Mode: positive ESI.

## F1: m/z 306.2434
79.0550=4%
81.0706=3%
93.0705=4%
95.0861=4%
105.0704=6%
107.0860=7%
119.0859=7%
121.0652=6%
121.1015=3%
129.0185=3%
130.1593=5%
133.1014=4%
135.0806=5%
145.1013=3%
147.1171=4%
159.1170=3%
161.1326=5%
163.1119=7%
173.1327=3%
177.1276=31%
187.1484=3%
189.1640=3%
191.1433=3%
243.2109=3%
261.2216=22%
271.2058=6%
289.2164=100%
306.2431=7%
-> Composition C19H32NO2+; not identified further. (p = 0.97). tR 290 s.
Peaks:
m/z 93.0705 C7H9+
m/z 105.0704 C8H9+
m/z 107.0860 C8H11+
m/z 119.0859 C9H11+
m/z 121.0652 C8H9O+
m/z 130.1593 C8H20N+
m/z 135.0806 C9H11O+
m/z 161.1326 C12H17+
m/z 163.1119 C11H15O+
m/z 177.1276 C12H17O+
m/z 261.2216 C18H29O+
m/z 271.2058 C19H27O+
m/z 289.2164 C19H29O2+
m/z 306.2431 C19H32NO2+ precursor

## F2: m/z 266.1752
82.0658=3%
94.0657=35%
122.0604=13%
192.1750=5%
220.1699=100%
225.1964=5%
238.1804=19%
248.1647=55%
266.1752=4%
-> Likely formula C15H23NO3 ([M+H]+, ion C15H24NO3+). (p = 0.99). tR 295 s.
Peaks:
m/z 94.0657 C6H8N+
m/z 122.0604 C7H8NO+
m/z 192.1750 C13H22N+
m/z 220.1699 C14H22NO+
m/z 238.1804 C14H24NO2+
m/z 248.1647 C15H22NO2+
m/z 266.1752 C15H24NO3+ precursor

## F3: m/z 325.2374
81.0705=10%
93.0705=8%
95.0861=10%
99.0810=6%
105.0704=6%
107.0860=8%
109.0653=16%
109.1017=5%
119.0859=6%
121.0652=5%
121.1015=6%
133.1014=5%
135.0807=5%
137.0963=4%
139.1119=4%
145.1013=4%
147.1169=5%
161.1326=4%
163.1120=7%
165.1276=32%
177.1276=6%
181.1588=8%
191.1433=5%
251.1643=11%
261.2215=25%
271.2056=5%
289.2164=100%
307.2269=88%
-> Likely formula C19H32O4 ([M+H]+, ion C19H33O4+). (p = 0.94). tR 295 s.
Peaks:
m/z 81.0705 C6H9+
m/z 93.0705 C7H9+
m/z 95.0861 C7H11+
m/z 99.0810 C6H11O+
m/z 105.0704 C8H9+
m/z 107.0860 C8H11+
m/z 109.0653 C7H9O+
m/z 109.1017 C8H13+
m/z 119.0859 C9H11+
m/z 121.0652 C8H9O+
m/z 121.1015 C9H13+
m/z 133.1014 C10H13+
m/z 135.0807 C9H11O+
m/z 137.0963 C9H13O+
m/z 139.1119 C9H15O+
m/z 145.1013 C11H13+
m/z 147.1169 C11H15+
m/z 161.1326 C12H17+
m/z 163.1120 C11H15O+
m/z 165.1276 C11H17O+
m/z 177.1276 C12H17O+
m/z 181.1588 C12H21O+
m/z 191.1433 C13H19O+
m/z 251.1643 C15H23O3+
m/z 261.2215 C18H29O+
m/z 289.2164 C19H29O2+
m/z 307.2269 C19H31O3+

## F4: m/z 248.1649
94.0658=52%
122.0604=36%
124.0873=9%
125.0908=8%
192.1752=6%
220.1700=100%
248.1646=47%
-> Composition C15H22NO2+; not identified further. Class: Benzene and substituted derivatives. (p = 0.99). tR 296 s.
Peaks:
m/z 94.0658 C6H8N+
m/z 122.0604 C7H8NO+
m/z 192.1752 C13H22N+
m/z 220.1700 C14H22NO+
m/z 248.1646 C15H22NO2+ precursor

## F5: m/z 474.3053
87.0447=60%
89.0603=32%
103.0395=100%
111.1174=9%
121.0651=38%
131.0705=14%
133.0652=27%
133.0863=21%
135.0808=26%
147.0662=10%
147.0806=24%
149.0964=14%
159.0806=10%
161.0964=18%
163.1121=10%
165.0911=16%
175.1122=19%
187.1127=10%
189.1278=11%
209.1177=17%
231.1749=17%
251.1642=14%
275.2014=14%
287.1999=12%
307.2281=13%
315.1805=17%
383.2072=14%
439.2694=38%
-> Likely formula C24H40O8 ([M+NH4]+, ion C24H44NO8+). (p = 0.96). tR 296 s.
Peaks:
m/z 87.0447 C4H7O2+
m/z 89.0603 C4H9O2+
m/z 103.0395 C4H7O3+
m/z 111.1174 C8H15+
m/z 121.0651 C8H9O+
m/z 131.0705 C6H11O3+
m/z 133.0652 C9H9O+
m/z 133.0863 C6H13O3+
m/z 135.0808 C9H11O+
m/z 147.0662 C6H11O4+
m/z 147.0806 C10H11O+
m/z 149.0964 C10H13O+
m/z 159.0806 C11H11O+
m/z 161.0964 C11H13O+
m/z 163.1121 C11H15O+
m/z 165.0911 C10H13O2+
m/z 175.1122 C12H15O+
m/z 187.1127 C13H15O+
m/z 189.1278 C13H17O+
m/z 209.1177 C12H17O3+
m/z 231.1749 C16H23O+
m/z 307.2281 C19H31O3+
m/z 315.1805 C16H27O6+
m/z 439.2694 C24H39O7+

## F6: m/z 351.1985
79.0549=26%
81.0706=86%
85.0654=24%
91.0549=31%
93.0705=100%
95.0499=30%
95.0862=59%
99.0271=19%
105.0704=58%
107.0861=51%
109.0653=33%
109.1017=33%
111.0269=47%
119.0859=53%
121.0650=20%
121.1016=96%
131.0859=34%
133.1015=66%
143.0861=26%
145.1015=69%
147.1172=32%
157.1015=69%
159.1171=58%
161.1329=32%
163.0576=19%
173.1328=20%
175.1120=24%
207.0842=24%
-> Precursor ion composition C20H31O3S+; no structure assigned. tR 296 s.
Peaks:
m/z 79.0549 C6H7+
m/z 81.0706 C6H9+
m/z 85.0654 C5H9O+
m/z 91.0549 C7H7+
m/z 93.0705 C7H9+
m/z 95.0499 C6H7O+
m/z 95.0862 C7H11+
m/z 99.0271 C5H7S+
m/z 105.0704 C8H9+
m/z 107.0861 C8H11+
m/z 109.0653 C7H9O+
m/z 109.1017 C8H13+
m/z 111.0269 C6H7S+
m/z 119.0859 C9H11+
m/z 121.0650 C8H9O+
m/z 121.1016 C9H13+
m/z 131.0859 C10H11+
m/z 133.1015 C10H13+
m/z 143.0861 C11H11+
m/z 145.1015 C11H13+
m/z 147.1172 C11H15+
m/z 157.1015 C12H13+
m/z 159.1171 C12H15+
m/z 161.1329 C12H17+
m/z 163.0576 C10H11S+
m/z 173.1328 C13H17+
m/z 175.1120 C12H15O+
m/z 207.0842 C12H15OS+

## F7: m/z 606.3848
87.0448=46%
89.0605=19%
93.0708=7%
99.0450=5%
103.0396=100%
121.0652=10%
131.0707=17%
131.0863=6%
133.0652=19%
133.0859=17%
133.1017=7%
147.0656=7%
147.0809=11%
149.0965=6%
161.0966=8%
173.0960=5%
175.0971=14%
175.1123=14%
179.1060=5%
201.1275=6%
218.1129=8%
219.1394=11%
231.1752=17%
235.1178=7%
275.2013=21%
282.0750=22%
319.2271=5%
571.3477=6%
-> Likely formula C30H52O11 ([M+NH4]+, ion C30H56NO11+). Class: Benzene and substituted derivatives. (p = 0.96). tR 296 s.
Peaks:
m/z 87.0448 C4H7O2+
m/z 89.0605 C4H9O2+
m/z 93.0708 C7H9+
m/z 99.0450 C5H7O2+
m/z 103.0396 C4H7O3+
m/z 121.0652 C8H9O+
m/z 131.0707 C6H11O3+
m/z 131.0863 C10H11+
m/z 133.0652 C9H9O+
m/z 133.0859 C6H13O3+
m/z 133.1017 C10H13+
m/z 147.0656 C6H11O4+
m/z 147.0809 C10H11O+
m/z 149.0965 C10H13O+
m/z 161.0966 C11H13O+
m/z 173.0960 C12H13O+
m/z 175.0971 C8H15O4+
m/z 175.1123 C12H15O+
m/z 201.1275 C14H17O+
m/z 219.1394 C14H19O2+
m/z 231.1752 C16H23O+
m/z 235.1178 C10H19O6+
m/z 275.2013 C18H27O2+
m/z 282.0750 C13H14O7+•
m/z 319.2271 C20H31O3+

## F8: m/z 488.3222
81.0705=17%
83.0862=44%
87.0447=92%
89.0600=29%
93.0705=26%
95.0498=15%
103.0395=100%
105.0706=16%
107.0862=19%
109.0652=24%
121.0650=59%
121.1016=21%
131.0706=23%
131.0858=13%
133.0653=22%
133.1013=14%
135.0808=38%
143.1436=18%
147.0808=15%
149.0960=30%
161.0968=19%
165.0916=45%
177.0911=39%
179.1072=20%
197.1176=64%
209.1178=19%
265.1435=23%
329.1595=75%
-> Likely formula C25H42O8 ([M+NH4]+, ion C25H46NO8+). (p = 0.93). tR 300 s.
Peaks:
m/z 81.0705 C6H9+
m/z 83.0862 C6H11+
m/z 87.0447 C4H7O2+
m/z 89.0600 C4H9O2+
m/z 93.0705 C7H9+
m/z 95.0498 C6H7O+
m/z 103.0395 C4H7O3+
m/z 105.0706 C8H9+
m/z 107.0862 C8H11+
m/z 109.0652 C7H9O+
m/z 121.0650 C8H9O+
m/z 121.1016 C9H13+
m/z 131.0706 C6H11O3+
m/z 131.0858 C10H11+
m/z 133.0653 C9H9O+
m/z 133.1013 C10H13+
m/z 135.0808 C9H11O+
m/z 143.1436 C9H19O+
m/z 147.0808 C10H11O+
m/z 149.0960 C10H13O+
m/z 161.0968 C11H13O+
m/z 165.0916 C10H13O2+
m/z 177.0911 C11H13O2+
m/z 179.1072 C11H15O2+
m/z 197.1176 C11H17O3+
m/z 209.1178 C12H17O3+

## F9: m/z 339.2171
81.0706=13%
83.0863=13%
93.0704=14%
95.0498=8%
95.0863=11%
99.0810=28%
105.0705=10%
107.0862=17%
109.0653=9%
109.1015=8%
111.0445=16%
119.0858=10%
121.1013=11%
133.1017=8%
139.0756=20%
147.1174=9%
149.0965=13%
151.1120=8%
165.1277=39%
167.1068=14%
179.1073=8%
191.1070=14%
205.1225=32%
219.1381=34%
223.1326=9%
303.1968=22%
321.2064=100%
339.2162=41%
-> Composition C19H31O5+; not identified further. (p = 0.99). tR 303 s.
Peaks:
m/z 81.0706 C6H9+
m/z 83.0863 C6H11+
m/z 93.0704 C7H9+
m/z 95.0498 C6H7O+
m/z 95.0863 C7H11+
m/z 99.0810 C6H11O+
m/z 105.0705 C8H9+
m/z 107.0862 C8H11+
m/z 109.0653 C7H9O+
m/z 109.1015 C8H13+
m/z 111.0445 C6H7O2+
m/z 119.0858 C9H11+
m/z 121.1013 C9H13+
m/z 133.1017 C10H13+
m/z 139.0756 C8H11O2+
m/z 147.1174 C11H15+
m/z 149.0965 C10H13O+
m/z 151.1120 C10H15O+
m/z 165.1277 C11H17O+
m/z 167.1068 C10H15O2+
m/z 179.1073 C11H15O2+
m/z 191.1070 C12H15O2+
m/z 205.1225 C13H17O2+
m/z 219.1381 C14H19O2+
m/z 303.1968 C19H27O3+
m/z 321.2064 C19H29O4+
m/z 339.2162 C19H31O5+ precursor

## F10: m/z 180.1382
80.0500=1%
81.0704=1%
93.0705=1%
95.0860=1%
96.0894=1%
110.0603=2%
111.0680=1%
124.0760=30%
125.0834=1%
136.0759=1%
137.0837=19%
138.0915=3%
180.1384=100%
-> Composition C11H18NO+; not identified further. (p = 1.00). tR 307 s.
Peaks:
m/z 95.0860 C7H11+
m/z 110.0603 C6H8NO+
m/z 124.0760 C7H10NO+
m/z 137.0837 C8H11NO+•
m/z 138.0915 C8H12NO+
m/z 180.1384 C11H18NO+ precursor

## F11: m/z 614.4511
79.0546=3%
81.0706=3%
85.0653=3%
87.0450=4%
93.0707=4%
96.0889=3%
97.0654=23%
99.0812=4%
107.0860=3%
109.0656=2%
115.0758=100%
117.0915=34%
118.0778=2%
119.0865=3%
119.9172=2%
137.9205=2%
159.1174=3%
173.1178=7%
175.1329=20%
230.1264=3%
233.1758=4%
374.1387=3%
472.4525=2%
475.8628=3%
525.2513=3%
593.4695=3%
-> Likely formula C30H60O11 ([M+NH4]+, ion C30H64NO11+). Class: Organooxygen compounds. (p = 0.93). tR 309 s.
Peaks:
m/z 87.0450 C4H7O2+
m/z 97.0654 C6H9O+
m/z 115.0758 C6H11O2+
m/z 117.0915 C6H13O2+
m/z 173.1178 C9H17O3+
m/z 175.1329 C9H19O3+
m/z 233.1758 C12H25O4+
Structure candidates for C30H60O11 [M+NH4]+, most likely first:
CC(O)COC(C)COC(C)COC(C)COC(C)COC(C)COC(C)COC(C)COC(C)COCC1CO1 (in silico) 0.14
CC(CO)OCC(C)OCC(C)OCC(C)OCC(C)OCC(C)OCC(C)OCC(C)OCC(C)OCC1CO1 (in silico) 0.03
none of these 0.83

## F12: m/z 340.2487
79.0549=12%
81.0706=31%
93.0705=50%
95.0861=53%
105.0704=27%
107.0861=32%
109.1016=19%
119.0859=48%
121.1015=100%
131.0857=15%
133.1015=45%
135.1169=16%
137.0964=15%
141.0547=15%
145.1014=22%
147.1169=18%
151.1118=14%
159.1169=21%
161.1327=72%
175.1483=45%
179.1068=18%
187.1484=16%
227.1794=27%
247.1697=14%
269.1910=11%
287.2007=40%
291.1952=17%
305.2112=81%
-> Likely formula C19H30O4 ([M+NH4]+, ion C19H34NO4+). (p = 0.98). tR 310 s.
Peaks:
m/z 79.0549 C6H7+
m/z 81.0706 C6H9+
m/z 93.0705 C7H9+
m/z 95.0861 C7H11+
m/z 105.0704 C8H9+
m/z 107.0861 C8H11+
m/z 109.1016 C8H13+
m/z 119.0859 C9H11+
m/z 121.1015 C9H13+
m/z 131.0857 C10H11+
m/z 133.1015 C10H13+
m/z 135.1169 C10H15+
m/z 137.0964 C9H13O+
m/z 141.0547 C7H9O3+
m/z 145.1014 C11H13+
m/z 147.1169 C11H15+
m/z 151.1118 C10H15O+
m/z 159.1169 C12H15+
m/z 161.1327 C12H17+
m/z 175.1483 C13H19+
m/z 179.1068 C11H15O2+
m/z 247.1697 C16H23O2+
m/z 269.1910 C19H25O+
m/z 287.2007 C19H27O2+

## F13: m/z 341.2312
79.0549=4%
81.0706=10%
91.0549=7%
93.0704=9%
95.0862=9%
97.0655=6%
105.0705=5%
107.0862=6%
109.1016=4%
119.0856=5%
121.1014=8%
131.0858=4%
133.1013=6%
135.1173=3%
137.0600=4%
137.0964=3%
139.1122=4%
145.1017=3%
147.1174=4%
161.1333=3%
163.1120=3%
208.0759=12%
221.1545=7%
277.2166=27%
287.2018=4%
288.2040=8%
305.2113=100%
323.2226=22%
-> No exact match. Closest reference: FA 18:2;O3 ([M+H-H2O]+ 311.2217), shifted by +30.0106 (+CH2O). That gives C19H33O5+. Treat the relationship as a lead only. tR 313 s.
Peaks:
m/z 79.0549 C6H7+
m/z 81.0706 C6H9+
m/z 91.0549 C7H7+
m/z 93.0704 C7H9+
m/z 95.0862 C7H11+
m/z 97.0655 C6H9O+
m/z 105.0705 C8H9+
m/z 107.0862 C8H11+
m/z 109.1016 C8H13+
m/z 119.0856 C9H11+
m/z 121.1014 C9H13+
m/z 131.0858 C10H11+
m/z 133.1013 C10H13+
m/z 135.1173 C10H15+
m/z 137.0964 C9H13O+
m/z 139.1122 C9H15O+
m/z 145.1017 C11H13+
m/z 147.1174 C11H15+
m/z 161.1333 C12H17+
m/z 163.1120 C11H15O+
m/z 287.2018 C19H27O2+
m/z 305.2113 C19H29O3+
m/z 323.2226 C19H31O4+

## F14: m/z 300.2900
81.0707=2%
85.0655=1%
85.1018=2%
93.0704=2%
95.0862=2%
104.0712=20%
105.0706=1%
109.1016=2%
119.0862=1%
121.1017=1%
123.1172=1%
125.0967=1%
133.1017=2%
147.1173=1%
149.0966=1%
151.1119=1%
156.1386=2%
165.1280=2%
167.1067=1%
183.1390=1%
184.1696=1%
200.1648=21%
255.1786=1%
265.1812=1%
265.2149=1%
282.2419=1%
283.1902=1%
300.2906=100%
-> Likely formula C18H37NO2 ([M+H]+, ion C18H38NO2+). (p = 0.84). tR 315 s.
Peaks:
m/z 81.0707 C6H9+
m/z 85.0655 C5H9O+
m/z 85.1018 C6H13+
m/z 93.0704 C7H9+
m/z 95.0862 C7H11+
m/z 104.0712 C4H10NO2+
m/z 105.0706 C8H9+
m/z 109.1016 C8H13+
m/z 119.0862 C9H11+
m/z 121.1017 C9H13+
m/z 123.1172 C9H15+
m/z 125.0967 C8H13O+
m/z 133.1017 C10H13+
m/z 147.1173 C11H15+
m/z 151.1119 C10H15O+
m/z 156.1386 C9H18NO+
m/z 165.1280 C11H17O+
m/z 184.1696 C11H22NO+
m/z 200.1648 C11H22NO2+
m/z 300.2906 C18H38NO2+ precursor

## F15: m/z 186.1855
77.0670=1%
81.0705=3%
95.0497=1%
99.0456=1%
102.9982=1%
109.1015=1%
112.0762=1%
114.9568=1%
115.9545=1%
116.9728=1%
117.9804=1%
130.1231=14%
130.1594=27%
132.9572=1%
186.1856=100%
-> Likely formula C11H23NO ([M+H]+, ion C11H24NO+). Class: Carboxylic acids and derivatives. (p = 0.96). tR 315 s.
Peaks:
m/z 81.0705 C6H9+
m/z 130.1231 C7H16NO+
m/z 130.1594 C8H20N+
m/z 186.1856 C11H24NO+ precursor
Structure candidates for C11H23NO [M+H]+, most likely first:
N,N-dibutylpropanamide, CCCCN(CCCC)C(=O)CC 0.20
none of these 0.80

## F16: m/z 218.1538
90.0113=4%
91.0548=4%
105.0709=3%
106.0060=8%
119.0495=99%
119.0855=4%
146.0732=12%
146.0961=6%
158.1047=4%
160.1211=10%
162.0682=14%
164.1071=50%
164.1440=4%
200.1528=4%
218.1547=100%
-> Likely formula C14H19NO ([M+H]+, ion C14H20NO+). Class: Benzene and substituted derivatives. (p = 0.95). tR 315 s.
Peaks:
m/z 91.0548 C7H7+
m/z 119.0495 C8H7O+
m/z 146.0732 C10H10O+•
m/z 164.1071 C10H14NO+
m/z 218.1547 C14H20NO+ precursor

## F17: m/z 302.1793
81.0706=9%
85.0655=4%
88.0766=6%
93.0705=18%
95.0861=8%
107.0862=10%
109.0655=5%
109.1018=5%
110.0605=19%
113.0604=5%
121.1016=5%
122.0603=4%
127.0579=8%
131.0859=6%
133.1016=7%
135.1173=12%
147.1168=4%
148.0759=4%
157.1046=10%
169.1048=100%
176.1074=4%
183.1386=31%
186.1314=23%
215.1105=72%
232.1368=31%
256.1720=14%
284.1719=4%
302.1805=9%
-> Likely formula C15H27NO3S ([M+H]+, ion C15H28NO3S+). Class: Carboxylic acids and derivatives. (p = 0.92). tR 319 s.
Peaks:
m/z 81.0706 C6H9+
m/z 85.0655 C5H9O+
m/z 88.0766 C4H10NO+
m/z 93.0705 C7H9+
m/z 95.0861 C7H11+
m/z 107.0862 C8H11+
m/z 109.0655 C7H9O+
m/z 109.1018 C8H13+
m/z 110.0605 C6H8NO+
m/z 113.0604 C6H9O2+
m/z 121.1016 C9H13+
m/z 127.0579 C7H11S+
m/z 131.0859 C10H11+
m/z 133.1016 C10H13+
m/z 135.1173 C10H15+
m/z 147.1168 C11H15+
m/z 148.0759 C9H10NO+
m/z 157.1046 C9H17S+
m/z 169.1048 C10H17S+
m/z 183.1386 C11H19O2+
m/z 186.1314 C10H20NS+
m/z 215.1105 C11H19O2S+
m/z 232.1368 C11H22NO2S+
m/z 302.1805 C15H28NO3S+ precursor

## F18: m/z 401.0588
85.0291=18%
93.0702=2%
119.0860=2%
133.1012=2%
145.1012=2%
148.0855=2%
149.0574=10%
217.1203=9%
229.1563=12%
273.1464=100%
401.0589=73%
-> No annotation. tR 320 s.

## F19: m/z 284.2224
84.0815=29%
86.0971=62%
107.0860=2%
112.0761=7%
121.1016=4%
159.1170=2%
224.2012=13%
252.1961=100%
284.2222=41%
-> Likely formula C16H29NO3 ([M+H]+, ion C16H30NO3+). (p = 0.94). tR 322 s.
Peaks:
m/z 84.0815 C5H10N+
m/z 86.0971 C5H12N+
m/z 112.0761 C6H10NO+
m/z 121.1016 C9H13+
m/z 224.2012 C14H26NO+
m/z 252.1961 C15H26NO2+
m/z 284.2222 C16H30NO3+ precursor
Structure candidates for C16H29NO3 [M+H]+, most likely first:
O=C(O)CCCCCCCCCC(=O)N1CCCCC1 (in silico) 0.16
none of these 0.84

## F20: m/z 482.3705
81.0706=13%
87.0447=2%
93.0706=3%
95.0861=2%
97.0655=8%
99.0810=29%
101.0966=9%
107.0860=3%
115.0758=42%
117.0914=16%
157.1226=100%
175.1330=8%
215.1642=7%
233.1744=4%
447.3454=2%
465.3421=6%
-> Likely formula C24H48O8 ([M+NH4]+, ion C24H52NO8+). (p = 0.98). tR 322 s.
Peaks:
m/z 81.0706 C6H9+
m/z 97.0655 C6H9O+
m/z 99.0810 C6H11O+
m/z 101.0966 C6H13O+
m/z 115.0758 C6H11O2+
m/z 117.0914 C6H13O2+
m/z 157.1226 C9H17O2+
m/z 175.1330 C9H19O3+
m/z 215.1642 C12H23O3+
Structure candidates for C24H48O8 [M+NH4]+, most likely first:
C=CCOCC(C)OCC(C)OCC(C)OCC(C)OCC(C)OCC(C)OCC(C)O (in silico) 0.16
1,5,9,13,17,21,25,29-octaoxacyclodotriacontane, C1COCCCOCCCOCCCOCCCOCCCOCCCOCCCOC1 0.05
CCC(C)(C)C(=O)OCCCOCCCOCCCOCCCOCCCOCCCO 0.05
none of these 0.74

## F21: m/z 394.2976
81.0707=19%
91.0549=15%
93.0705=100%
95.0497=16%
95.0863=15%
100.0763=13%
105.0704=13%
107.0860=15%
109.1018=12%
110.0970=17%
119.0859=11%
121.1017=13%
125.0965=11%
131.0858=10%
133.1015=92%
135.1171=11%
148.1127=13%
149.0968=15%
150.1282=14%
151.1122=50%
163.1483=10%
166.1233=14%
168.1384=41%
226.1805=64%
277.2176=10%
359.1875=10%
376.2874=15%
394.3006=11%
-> Composition C23H40NO4+; not identified further. Class: Fatty Acyls. (p = 0.97). tR 326 s.
Peaks:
m/z 81.0707 C6H9+
m/z 91.0549 C7H7+
m/z 93.0705 C7H9+
m/z 95.0497 C6H7O+
m/z 95.0863 C7H11+
m/z 100.0763 C5H10NO+
m/z 105.0704 C8H9+
m/z 107.0860 C8H11+
m/z 109.1018 C8H13+
m/z 110.0970 C7H12N+
m/z 119.0859 C9H11+
m/z 121.1017 C9H13+
m/z 125.0965 C8H13O+
m/z 131.0858 C10H11+
m/z 133.1015 C10H13+
m/z 135.1171 C10H15+
m/z 148.1127 C10H14N+
m/z 149.0968 C10H13O+
m/z 150.1282 C10H16N+
m/z 151.1122 C10H15O+
m/z 163.1483 C12H19+
m/z 166.1233 C10H16NO+
m/z 168.1384 C10H18NO+
m/z 226.1805 C13H24NO2+
m/z 277.2176 C18H29O2+
m/z 376.2874 C23H38NO3+
m/z 394.3006 C23H40NO4+ precursor

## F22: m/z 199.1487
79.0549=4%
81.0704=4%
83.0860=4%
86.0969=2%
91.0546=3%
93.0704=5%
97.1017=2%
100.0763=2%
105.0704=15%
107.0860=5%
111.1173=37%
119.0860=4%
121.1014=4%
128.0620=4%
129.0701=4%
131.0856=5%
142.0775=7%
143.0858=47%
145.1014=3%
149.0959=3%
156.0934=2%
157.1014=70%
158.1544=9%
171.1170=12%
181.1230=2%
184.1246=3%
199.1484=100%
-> Composition C15H19+; not identified further. (p = 1.00). tR 326 s.
Peaks:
m/z 79.0549 C6H7+
m/z 81.0704 C6H9+
m/z 83.0860 C6H11+
m/z 91.0546 C7H7+
m/z 93.0704 C7H9+
m/z 105.0704 C8H9+
m/z 107.0860 C8H11+
m/z 111.1173 C8H15+
m/z 119.0860 C9H11+
m/z 121.1014 C9H13+
m/z 129.0701 C10H9+
m/z 131.0856 C10H11+
m/z 142.0775 C11H10+•
m/z 143.0858 C11H11+
m/z 145.1014 C11H13+
m/z 157.1014 C12H13+
m/z 171.1170 C13H15+
m/z 199.1484 C15H19+ precursor

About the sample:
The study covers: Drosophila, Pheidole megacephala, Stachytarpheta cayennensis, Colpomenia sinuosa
Acquired on: Q Exactive
Run details: latitude and longitude as deposited: 21.64 N, 158.07 W; extract: methanol (100%); material: seawater dissolved organic matter; method: C18 reverse phase, positive mode, Q Exactive
Project: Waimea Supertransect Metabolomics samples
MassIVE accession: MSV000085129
